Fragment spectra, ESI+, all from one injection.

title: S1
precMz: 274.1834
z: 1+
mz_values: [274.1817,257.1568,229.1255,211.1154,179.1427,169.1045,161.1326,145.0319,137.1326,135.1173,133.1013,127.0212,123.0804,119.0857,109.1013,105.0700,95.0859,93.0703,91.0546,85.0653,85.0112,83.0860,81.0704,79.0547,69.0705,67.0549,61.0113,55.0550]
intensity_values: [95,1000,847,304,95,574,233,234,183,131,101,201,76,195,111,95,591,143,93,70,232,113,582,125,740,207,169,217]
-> Composition C14H28NO2S+; not identified further. tR 289 s.
Peaks:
- 274.1817 = C14H28NO2S+ precursor
- 257.1568 = C14H25O2S+
- 229.1255 = C12H21O2S+
- 211.1154 = C12H19OS+
- 179.1427 = C12H19O+
- 169.1045 = C10H17S+
- 161.1326 = C12H17+
- 145.0319 = C6H9O2S+
- 137.1326 = C10H17+
- 135.1173 = C10H15+
- 133.1013 = C10H13+
- 127.0212 = C6H7OS+
- 123.0804 = C8H11O+
- 119.0857 = C9H11+
- 109.1013 = C8H13+
- 105.0700 = C8H9+
- 95.0859 = C7H11+
- 93.0703 = C7H9+
- 91.0546 = C7H7+
- 85.0653 = C5H9O+
- 85.0112 = C4H5S+
- 83.0860 = C6H11+
- 81.0704 = C6H9+
- 79.0547 = C6H7+
- 69.0705 = C5H9+
- 67.0549 = C5H7+
- 61.0113 = C2H5S+
- 55.0550 = C4H7+

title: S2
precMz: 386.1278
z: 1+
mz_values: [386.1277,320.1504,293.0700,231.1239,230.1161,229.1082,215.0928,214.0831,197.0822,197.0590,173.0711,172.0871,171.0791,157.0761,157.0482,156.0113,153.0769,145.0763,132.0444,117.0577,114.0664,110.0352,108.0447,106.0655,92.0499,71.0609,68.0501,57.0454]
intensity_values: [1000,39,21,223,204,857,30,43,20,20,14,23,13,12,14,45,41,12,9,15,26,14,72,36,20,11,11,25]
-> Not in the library, but it fragments like Sulfapyrazole (Cc1cc(NS(=O)(=O)c2ccc(N)cc2)n(-c2ccccc2)n1) offset by +57.0215 = +C2H3NO. So [M+H]+ of C18H19N5O3S. The link is tentative. tR 307 s.
Peaks:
- 386.1277 = C18H20N5O3S+ precursor
- 293.0700 = C12H13N4O3S+
- 231.1239 = C12H15N4O+
- 230.1161 = C12H14N4O+•
- 229.1082 = C12H13N4O+
- 215.0928 = C11H11N4O+
- 172.0871 = C10H10N3+
- 157.0761 = C10H9N2+
- 156.0113 = C6H6NO2S+
- 145.0763 = C9H9N2+
- 108.0447 = C6H6NO+
- 106.0655 = C7H8N+
- 92.0499 = C6H6N+
- 68.0501 = C4H6N+

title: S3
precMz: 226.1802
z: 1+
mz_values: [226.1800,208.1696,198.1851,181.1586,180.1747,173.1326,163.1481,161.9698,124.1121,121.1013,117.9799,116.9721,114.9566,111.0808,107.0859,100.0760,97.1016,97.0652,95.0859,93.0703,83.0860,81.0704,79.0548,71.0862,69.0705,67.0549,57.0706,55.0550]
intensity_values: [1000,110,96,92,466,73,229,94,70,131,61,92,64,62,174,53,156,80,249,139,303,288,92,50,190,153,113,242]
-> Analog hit: FA 13:1;O2 | [M+H-H2O]+ | delta -0.9840 | +HN -O. That gives C13H24NO2+. Suggests O replaced by NH (such as acid to amide). Treat the relationship as a lead only. tR 294 s.
Peaks:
- 226.1800 = C13H24NO2+ precursor
- 181.1586 = C12H21O+
- 180.1747 = C12H22N+
- 163.1481 = C12H19+
- 124.1121 = C8H14N+
- 121.1013 = C9H13+
- 111.0808 = C7H11O+
- 107.0859 = C8H11+
- 100.0760 = C5H10NO+
- 97.1016 = C7H13+
- 97.0652 = C6H9O+
- 95.0859 = C7H11+
- 93.0703 = C7H9+
- 83.0860 = C6H11+
- 81.0704 = C6H9+
- 79.0548 = C6H7+
- 71.0862 = C5H11+
- 69.0705 = C5H9+
- 67.0549 = C5H7+
- 57.0706 = C4H9+
- 55.0550 = C4H7+

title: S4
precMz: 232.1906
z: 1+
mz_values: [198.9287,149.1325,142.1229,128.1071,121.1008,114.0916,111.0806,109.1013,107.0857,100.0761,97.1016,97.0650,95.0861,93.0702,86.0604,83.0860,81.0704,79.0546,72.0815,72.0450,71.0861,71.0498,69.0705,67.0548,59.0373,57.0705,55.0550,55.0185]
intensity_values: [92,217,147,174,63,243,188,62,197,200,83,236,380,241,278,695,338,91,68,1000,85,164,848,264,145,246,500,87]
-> Composition C12H26NO3+; not identified further. tR 298 s.
Peaks:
- 149.1325 = C11H17+
- 142.1229 = C8H16NO+
- 128.1071 = C7H14NO+
- 121.1008 = C9H13+
- 114.0916 = C6H12NO+
- 111.0806 = C7H11O+
- 109.1013 = C8H13+
- 107.0857 = C8H11+
- 100.0761 = C5H10NO+
- 97.1016 = C7H13+
- 97.0650 = C6H9O+
- 95.0861 = C7H11+
- 93.0702 = C7H9+
- 86.0604 = C4H8NO+
- 83.0860 = C6H11+
- 81.0704 = C6H9+
- 79.0546 = C6H7+
- 72.0815 = C4H10N+
- 72.0450 = C3H6NO+
- 71.0861 = C5H11+
- 71.0498 = C4H7O+
- 69.0705 = C5H9+
- 67.0548 = C5H7+
- 57.0705 = C4H9+
- 55.0550 = C4H7+
- 55.0185 = C3H3O+

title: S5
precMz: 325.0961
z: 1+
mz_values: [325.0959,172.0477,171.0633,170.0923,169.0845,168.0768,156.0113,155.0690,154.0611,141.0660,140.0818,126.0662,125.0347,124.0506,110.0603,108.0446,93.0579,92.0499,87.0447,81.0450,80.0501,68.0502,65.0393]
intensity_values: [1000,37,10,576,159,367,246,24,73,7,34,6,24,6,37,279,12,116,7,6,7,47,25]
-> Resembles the [M+H]+ spectrum of Sulfametomidine (COc1cc(NS(=O)(=O)c2ccc(N)cc2)nc(C)n1, m/z 295.0859); the precursor differs by +CH2O. Likely C13H16N4O4S, observed as [M+H]+. The formula is firmer than the structure. tR 313 s.
Peaks:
- 325.0959 = C13H17N4O4S+ precursor
- 170.0923 = C7H12N3O2+
- 169.0845 = C7H11N3O2+•
- 168.0768 = C7H10N3O2+
- 156.0113 = C6H6NO2S+
- 141.0660 = C6H9N2O2+
- 140.0818 = C6H10N3O+
- 110.0603 = C6H8NO+
- 108.0446 = C6H6NO+
- 92.0499 = C6H6N+
- 80.0501 = C5H6N+
- 68.0502 = C4H6N+
- 65.0393 = C5H5+

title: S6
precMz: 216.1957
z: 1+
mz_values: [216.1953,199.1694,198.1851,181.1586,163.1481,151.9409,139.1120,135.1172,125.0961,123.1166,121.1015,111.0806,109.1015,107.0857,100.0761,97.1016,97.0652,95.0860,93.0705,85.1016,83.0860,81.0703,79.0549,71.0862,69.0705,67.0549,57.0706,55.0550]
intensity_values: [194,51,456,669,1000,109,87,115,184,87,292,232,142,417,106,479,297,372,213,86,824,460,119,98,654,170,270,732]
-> Composition C12H26NO2+; not identified further. tR 277 s.
Peaks:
- 216.1953 = C12H26NO2+ precursor
- 199.1694 = C12H23O2+
- 198.1851 = C12H24NO+
- 181.1586 = C12H21O+
- 163.1481 = C12H19+
- 139.1120 = C9H15O+
- 135.1172 = C10H15+
- 123.1166 = C9H15+
- 121.1015 = C9H13+
- 111.0806 = C7H11O+
- 109.1015 = C8H13+
- 107.0857 = C8H11+
- 100.0761 = C5H10NO+
- 97.1016 = C7H13+
- 97.0652 = C6H9O+
- 95.0860 = C7H11+
- 93.0705 = C7H9+
- 85.1016 = C6H13+
- 83.0860 = C6H11+
- 81.0703 = C6H9+
- 79.0549 = C6H7+
- 71.0862 = C5H11+
- 69.0705 = C5H9+
- 67.0549 = C5H7+
- 57.0706 = C4H9+
- 55.0550 = C4H7+

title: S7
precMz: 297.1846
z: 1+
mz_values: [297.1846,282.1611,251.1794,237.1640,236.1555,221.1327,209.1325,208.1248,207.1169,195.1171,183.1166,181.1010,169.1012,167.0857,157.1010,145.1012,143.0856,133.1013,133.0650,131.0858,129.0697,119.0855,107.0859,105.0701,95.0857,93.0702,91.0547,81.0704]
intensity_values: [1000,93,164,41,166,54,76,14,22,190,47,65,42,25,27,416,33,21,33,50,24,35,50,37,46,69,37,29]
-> Composition C20H25O2+; not identified further. Class: Prenol lipids. tR 298 s.
Peaks:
- 297.1846 = C20H25O2+ precursor
- 282.1611 = C19H22O2+•
- 251.1794 = C19H23+
- 237.1640 = C18H21+
- 221.1327 = C17H17+
- 209.1325 = C16H17+
- 207.1169 = C16H15+
- 195.1171 = C15H15+
- 183.1166 = C14H15+
- 181.1010 = C14H13+
- 169.1012 = C13H13+
- 167.0857 = C13H11+
- 157.1010 = C12H13+
- 145.1012 = C11H13+
- 143.0856 = C11H11+
- 133.1013 = C10H13+
- 133.0650 = C9H9O+
- 131.0858 = C10H11+
- 129.0697 = C10H9+
- 119.0855 = C9H11+
- 107.0859 = C8H11+
- 105.0701 = C8H9+
- 95.0857 = C7H11+
- 93.0702 = C7H9+
- 91.0547 = C7H7+
- 81.0704 = C6H9+

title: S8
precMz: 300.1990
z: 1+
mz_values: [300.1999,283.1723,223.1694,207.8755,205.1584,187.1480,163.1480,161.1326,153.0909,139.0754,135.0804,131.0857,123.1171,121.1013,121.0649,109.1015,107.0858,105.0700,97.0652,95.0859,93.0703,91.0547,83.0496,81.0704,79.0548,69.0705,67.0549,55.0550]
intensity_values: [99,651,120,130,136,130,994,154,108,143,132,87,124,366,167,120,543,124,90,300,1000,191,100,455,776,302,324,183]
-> Composition C16H30NO2S+; not identified further. tR 308 s.
Peaks:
- 300.1999 = C16H30NO2S+ precursor
- 283.1723 = C16H27O2S+
- 223.1694 = C14H23O2+
- 205.1584 = C14H21O+
- 187.1480 = C14H19+
- 163.1480 = C12H19+
- 161.1326 = C12H17+
- 153.0909 = C9H13O2+
- 139.0754 = C8H11O2+
- 135.0804 = C9H11O+
- 131.0857 = C10H11+
- 123.1171 = C9H15+
- 121.1013 = C9H13+
- 121.0649 = C8H9O+
- 109.1015 = C8H13+
- 107.0858 = C8H11+
- 105.0700 = C8H9+
- 97.0652 = C6H9O+
- 95.0859 = C7H11+
- 93.0703 = C7H9+
- 91.0547 = C7H7+
- 83.0496 = C5H7O+
- 81.0704 = C6H9+
- 79.0548 = C6H7+
- 69.0705 = C5H9+
- 67.0549 = C5H7+
- 55.0550 = C4H7+

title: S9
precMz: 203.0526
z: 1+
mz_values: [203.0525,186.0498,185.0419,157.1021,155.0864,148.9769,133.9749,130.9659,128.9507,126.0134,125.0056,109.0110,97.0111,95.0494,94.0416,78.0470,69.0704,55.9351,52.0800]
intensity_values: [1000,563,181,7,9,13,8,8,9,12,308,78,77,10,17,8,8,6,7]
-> Neutral formula C12H10OS ([M+H]+); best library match Diphenylsulfoxide, SMILES O=S(c1ccccc1)c1ccccc1. Stereochemistry is not determined. tR 285 s.
Peaks:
- 203.0525 = C12H11OS+ precursor
- 186.0498 = C12H10S+•
- 185.0419 = C12H9S+
- 155.0864 = C12H11+
- 125.0056 = C6H5OS+
- 109.0110 = C6H5S+
- 97.0111 = C5H5S+
- 95.0494 = C6H7O+

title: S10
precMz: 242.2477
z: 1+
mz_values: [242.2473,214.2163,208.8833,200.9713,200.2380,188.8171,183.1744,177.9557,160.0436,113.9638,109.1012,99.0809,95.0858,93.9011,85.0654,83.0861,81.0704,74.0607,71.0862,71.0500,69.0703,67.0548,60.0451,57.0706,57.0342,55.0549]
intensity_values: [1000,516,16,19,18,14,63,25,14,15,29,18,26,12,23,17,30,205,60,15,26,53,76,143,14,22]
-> C15H32NO+; most likely C15H31NO as [M+H]+. No structure assigned. tR 287 s.
Peaks:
- 242.2473 = C15H32NO+ precursor
- 214.2163 = C13H28NO+
- 183.1744 = C12H23O+
- 109.1012 = C8H13+
- 95.0858 = C7H11+
- 85.0654 = C5H9O+
- 81.0704 = C6H9+
- 74.0607 = C3H8NO+
- 71.0862 = C5H11+
- 69.0703 = C5H9+
- 67.0548 = C5H7+
- 60.0451 = C2H6NO+
- 57.0706 = C4H9+
- 55.0549 = C4H7+

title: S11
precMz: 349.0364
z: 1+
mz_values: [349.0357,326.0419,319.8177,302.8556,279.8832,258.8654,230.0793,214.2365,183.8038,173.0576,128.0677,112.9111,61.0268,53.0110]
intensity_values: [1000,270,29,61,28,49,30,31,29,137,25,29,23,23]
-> Unknown. tR 253 s.

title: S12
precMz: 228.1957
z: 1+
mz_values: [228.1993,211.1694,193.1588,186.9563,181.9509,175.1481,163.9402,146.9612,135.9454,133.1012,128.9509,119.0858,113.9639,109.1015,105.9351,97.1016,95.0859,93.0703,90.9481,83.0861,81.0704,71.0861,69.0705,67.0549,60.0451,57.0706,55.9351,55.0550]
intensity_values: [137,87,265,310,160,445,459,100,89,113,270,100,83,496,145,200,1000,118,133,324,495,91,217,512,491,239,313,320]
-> Formula only (level 4): ion C13H26NO2+; adduct uncertain. tR 317 s.
Peaks:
- 211.1694 = C13H23O2+
- 193.1588 = C13H21O+
- 175.1481 = C13H19+
- 133.1012 = C10H13+
- 119.0858 = C9H11+
- 109.1015 = C8H13+
- 97.1016 = C7H13+
- 95.0859 = C7H11+
- 93.0703 = C7H9+
- 83.0861 = C6H11+
- 81.0704 = C6H9+
- 71.0861 = C5H11+
- 69.0705 = C5H9+
- 67.0549 = C5H7+
- 60.0451 = C2H6NO+
- 57.0706 = C4H9+
- 55.0550 = C4H7+

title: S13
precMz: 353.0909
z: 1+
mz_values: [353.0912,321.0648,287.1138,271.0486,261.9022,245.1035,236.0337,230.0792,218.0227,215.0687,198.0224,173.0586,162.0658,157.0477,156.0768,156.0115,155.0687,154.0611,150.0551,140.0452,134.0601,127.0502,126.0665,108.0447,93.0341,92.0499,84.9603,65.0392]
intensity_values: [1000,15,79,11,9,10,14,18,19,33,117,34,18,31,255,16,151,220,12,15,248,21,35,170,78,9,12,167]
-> Neutral formula C14H16N4O5S ([M+H]+); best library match N4-Acetylsulfadimethoxine, SMILES COc1cc(OC)nc(NS(=O)(=O)c2ccc(NC(C)=O)cc2)n1. tR 259 s.
Peaks:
- 353.0912 = C14H17N4O5S+ precursor
- 321.0648 = C13H13N4O4S+
- 287.1138 = C14H15N4O3+
- 245.1035 = C12H13N4O2+
- 215.0687 = C11H9N3O2+•
- 198.0224 = C8H8NO3S+
- 173.0586 = C9H7N3O+•
- 162.0658 = C8H8N3O+
- 157.0477 = C5H7N3O3+•
- 156.0768 = C6H10N3O2+
- 156.0115 = C6H6NO2S+
- 155.0687 = C6H9N3O2+•
- 154.0611 = C6H8N3O2+
- 150.0551 = C8H8NO2+
- 140.0452 = C5H6N3O2+
- 134.0601 = C8H8NO+
- 127.0502 = C5H7N2O2+
- 126.0665 = C5H8N3O+
- 108.0447 = C6H6NO+
- 93.0341 = C6H5O+
- 92.0499 = C6H6N+
- 65.0392 = C5H5+

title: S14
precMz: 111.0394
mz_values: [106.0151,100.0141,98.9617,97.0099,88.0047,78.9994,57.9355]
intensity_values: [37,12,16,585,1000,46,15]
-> No confident match or formula. tR 283 s.

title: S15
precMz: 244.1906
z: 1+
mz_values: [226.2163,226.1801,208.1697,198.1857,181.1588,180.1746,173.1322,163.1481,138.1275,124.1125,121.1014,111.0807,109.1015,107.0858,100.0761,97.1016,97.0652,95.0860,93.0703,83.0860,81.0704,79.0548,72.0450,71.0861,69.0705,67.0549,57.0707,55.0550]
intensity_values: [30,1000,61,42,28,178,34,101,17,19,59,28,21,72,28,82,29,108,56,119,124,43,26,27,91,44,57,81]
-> C13H26NO3+; most likely C13H25NO3 as [M+H]+. No structure assigned. Class: Fatty Acyls. tR 296 s.
Candidates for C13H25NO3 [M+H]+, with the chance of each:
- 13-amino-13-oxotridecanoic acid, NC(=O)CCCCCCCCCCCC(=O)O (in silico) (0.21)
- other (0.79)
Peaks:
- 226.1801 = C13H24NO2+
- 208.1697 = C13H22NO+
- 198.1857 = C12H24NO+
- 180.1746 = C12H22N+
- 163.1481 = C12H19+
- 121.1014 = C9H13+
- 107.0858 = C8H11+
- 97.1016 = C7H13+
- 95.0860 = C7H11+
- 93.0703 = C7H9+
- 83.0860 = C6H11+
- 81.0704 = C6H9+
- 79.0548 = C6H7+
- 69.0705 = C5H9+
- 67.0549 = C5H7+
- 57.0707 = C4H9+
- 55.0550 = C4H7+

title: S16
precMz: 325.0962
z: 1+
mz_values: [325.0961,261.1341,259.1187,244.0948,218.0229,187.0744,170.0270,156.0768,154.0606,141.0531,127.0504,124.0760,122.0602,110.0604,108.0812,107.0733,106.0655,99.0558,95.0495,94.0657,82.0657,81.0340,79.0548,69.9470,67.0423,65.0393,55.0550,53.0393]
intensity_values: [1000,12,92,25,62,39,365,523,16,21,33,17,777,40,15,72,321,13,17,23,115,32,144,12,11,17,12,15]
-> C13H17N4O4S+; most likely C13H16N4O4S as [M+H]+. No structure assigned. Class: Benzene and substituted derivatives. tR 290 s.
Candidates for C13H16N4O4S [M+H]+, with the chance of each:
- CNc1ccc(S(=O)(=O)Nc2cc(OC)nc(OC)n2)cc1 (in silico) (0.15)
- other (0.85)
Peaks:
- 325.0961 = C13H17N4O4S+ precursor
- 259.1187 = C13H15N4O2+
- 218.0229 = C6H8N3O4S+
- 170.0270 = C7H8NO2S+
- 156.0768 = C6H10N3O2+
- 127.0504 = C5H7N2O2+
- 122.0602 = C7H8NO+
- 110.0604 = C6H8NO+
- 106.0655 = C7H8N+
- 82.0657 = C5H8N+
- 81.0340 = C5H5O+
- 79.0548 = C6H7+

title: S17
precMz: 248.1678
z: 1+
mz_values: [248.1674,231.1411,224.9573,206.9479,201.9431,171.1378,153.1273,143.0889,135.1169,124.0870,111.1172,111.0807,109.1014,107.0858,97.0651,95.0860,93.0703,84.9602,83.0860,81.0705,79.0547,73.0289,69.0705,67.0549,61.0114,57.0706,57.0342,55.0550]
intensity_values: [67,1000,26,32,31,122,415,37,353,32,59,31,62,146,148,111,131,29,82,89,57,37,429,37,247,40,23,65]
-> Composition C12H26NO2S+; not identified further. tR 269 s.
Peaks:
- 248.1674 = C12H26NO2S+ precursor
- 231.1411 = C12H23O2S+
- 171.1378 = C10H19O2+
- 153.1273 = C10H17O+
- 135.1169 = C10H15+
- 111.1172 = C8H15+
- 109.1014 = C8H13+
- 107.0858 = C8H11+
- 97.0651 = C6H9O+
- 95.0860 = C7H11+
- 93.0703 = C7H9+
- 83.0860 = C6H11+
- 81.0705 = C6H9+
- 79.0547 = C6H7+
- 69.0705 = C5H9+
- 61.0114 = C2H5S+
- 57.0706 = C4H9+
- 55.0550 = C4H7+

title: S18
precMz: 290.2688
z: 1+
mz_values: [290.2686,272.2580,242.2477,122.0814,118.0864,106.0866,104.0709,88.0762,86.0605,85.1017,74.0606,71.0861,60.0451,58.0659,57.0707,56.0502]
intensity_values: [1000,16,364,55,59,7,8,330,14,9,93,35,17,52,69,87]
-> Composition C16H36NO3+; not identified further. Class: Organonitrogen compounds. tR 319 s.
Peaks:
- 290.2686 = C16H36NO3+ precursor
- 272.2580 = C16H34NO2+
- 242.2477 = C15H32NO+
- 122.0814 = C4H12NO3+
- 118.0864 = C5H12NO2+
- 88.0762 = C4H10NO+
- 74.0606 = C3H8NO+
- 71.0861 = C5H11+
- 60.0451 = C2H6NO+
- 58.0659 = C3H8N+
- 57.0707 = C4H9+
- 56.0502 = C3H6N+

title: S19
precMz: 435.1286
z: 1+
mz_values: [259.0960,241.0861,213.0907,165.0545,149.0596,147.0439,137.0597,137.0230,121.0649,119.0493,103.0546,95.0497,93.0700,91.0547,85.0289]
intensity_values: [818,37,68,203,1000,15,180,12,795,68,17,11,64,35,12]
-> Composition C21H23O10+; not identified further. tR 249 s.
Peaks:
- 259.0960 = C15H15O4+
- 213.0907 = C14H13O2+
- 165.0545 = C9H9O3+
- 149.0596 = C9H9O2+
- 137.0597 = C8H9O2+
- 121.0649 = C8H9O+
- 119.0493 = C8H7O+
- 93.0700 = C7H9+

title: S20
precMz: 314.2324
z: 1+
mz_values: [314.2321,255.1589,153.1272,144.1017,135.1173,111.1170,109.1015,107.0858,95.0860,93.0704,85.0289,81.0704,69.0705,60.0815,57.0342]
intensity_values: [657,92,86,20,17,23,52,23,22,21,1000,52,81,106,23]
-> [M+H]+ of CAR 10:1, C17H31NO4 (rule-based lipid annotation). tR 272 s.
Peaks:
- 314.2321 = C17H32NO4+ precursor
- 255.1589 = C14H23O4+
- 153.1272 = C10H17O+
- 109.1015 = C8H13+
- 85.0289 = C4H5O2+
- 81.0704 = C6H9+
- 69.0705 = C5H9+
- 60.0815 = C3H10N+

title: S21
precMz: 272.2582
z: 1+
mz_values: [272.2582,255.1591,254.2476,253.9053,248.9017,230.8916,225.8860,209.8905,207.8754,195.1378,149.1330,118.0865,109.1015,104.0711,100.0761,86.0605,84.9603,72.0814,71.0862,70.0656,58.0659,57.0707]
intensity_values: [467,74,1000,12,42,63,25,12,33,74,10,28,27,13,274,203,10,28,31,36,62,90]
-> Composition C16H34NO2+; not identified further. tR 322 s.
Peaks:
- 272.2582 = C16H34NO2+ precursor
- 254.2476 = C16H32NO+
- 100.0761 = C5H10NO+
- 86.0605 = C4H8NO+
- 58.0659 = C3H8N+
- 57.0707 = C4H9+

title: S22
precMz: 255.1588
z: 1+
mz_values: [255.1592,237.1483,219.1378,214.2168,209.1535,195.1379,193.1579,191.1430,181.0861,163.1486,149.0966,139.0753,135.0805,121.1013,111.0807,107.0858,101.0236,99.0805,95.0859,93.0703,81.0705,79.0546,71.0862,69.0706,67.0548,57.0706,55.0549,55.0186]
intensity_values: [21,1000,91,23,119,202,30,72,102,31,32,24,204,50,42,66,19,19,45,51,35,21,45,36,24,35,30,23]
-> C14H23O4+; most likely C14H22O4 as [M+H]+. No structure assigned. tR 312 s.
Peaks:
- 255.1592 = C14H23O4+ precursor
- 237.1483 = C14H21O3+
- 219.1378 = C14H19O2+
- 209.1535 = C13H21O2+
- 195.1379 = C12H19O2+
- 191.1430 = C13H19O+
- 181.0861 = C10H13O3+
- 135.0805 = C9H11O+
- 121.1013 = C9H13+
- 111.0807 = C7H11O+
- 107.0858 = C8H11+
- 95.0859 = C7H11+
- 93.0703 = C7H9+
- 71.0862 = C5H11+

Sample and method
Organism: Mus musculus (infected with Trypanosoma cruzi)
Mass spectrometer: Q Exactive
Treatment: carnitine
Method: polar C18, positive mode, Q Exactive
Health: acute Chagas disease
Latitude and longitude as deposited: 35.19 N, 97.44 W
Extract: methanol (100%)
Material: blood plasma
Project: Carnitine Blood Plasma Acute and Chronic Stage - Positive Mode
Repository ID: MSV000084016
